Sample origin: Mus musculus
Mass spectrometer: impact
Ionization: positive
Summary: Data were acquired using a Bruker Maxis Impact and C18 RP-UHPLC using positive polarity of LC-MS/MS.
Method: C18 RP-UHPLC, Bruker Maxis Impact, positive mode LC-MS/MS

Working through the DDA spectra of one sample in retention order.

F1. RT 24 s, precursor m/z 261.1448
86.0968:100[C5H12N+] 148.0604:29[C5H10NO4+] 130.0502:26[C5H8NO3+] 70.0658:26[C4H8N+] 244.1664:26 147.1123:21[C6H15N2O2+] 84.0442:19[C4H6NO+] 157.1334:13[C8H17N2O+] 130.0862:12[C6H12NO2+] 84.0802:12[C5H10N+] 102.0555:12[C4H8NO2+] 85.0287:10[C4H5O2+] 127.0851:8 129.1003:8
Call: C11H21N2O5+; most likely C11H20N2O5 as [M+H]+. No structure assigned. Likely class: Carboxylic acids and derivatives. (p = 0.96)

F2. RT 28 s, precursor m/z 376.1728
245.0778:100[C9H13N2O6+] 134.0447:76[C4H8NO4+] 215.1389:68[C10H19N2O3+] 86.0965:66[C5H12N+] 102.0545:36[C4H8NO2+] 227.0650:21[C9H11N2O5+] 243.1358:18[C11H19N2O4+] 129.1024:15 181.0614:12[C8H9N2O3+] 212.1010:10 84.0437:10[C4H6NO+] 167.0823:10[C8H11N2O2+] 216.1386:9[C14H18NO+] 357.1759:9
Call: C15H26N3O8+; most likely C15H25N3O8 as [M+H]+. No structure assigned. Likely class: Polypeptides. (p = 0.97).
Structure candidates for C15H25N3O8 [M+H]+, most likely first: Ile-Glu-Asp, CCC(C)C(N)C(=O)NC(CCC(=O)O)C(=O)NC(CC(=O)O)C(=O)O (8%); Leu-Glu-Asp, CC(C)CC(N)C(=O)NC(CCC(=O)O)C(=O)NC(CC(=O)O)C(=O)O (4%); something else (88%)

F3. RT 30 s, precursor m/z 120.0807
103.0540:100[C8H7+] 91.0548:52[C7H7+] 104.0576:16 105.0434:16 120.0805:16[C8H10N+ (precursor)] 95.0500:12 118.0647:11 102.0456:9 77.0365:5 93.0696:4 106.0473:4 92.0580:4 81.0333:3
Call: Composition C8H10N+; not identified further. Possibly formed in the source. (p = 1.00)
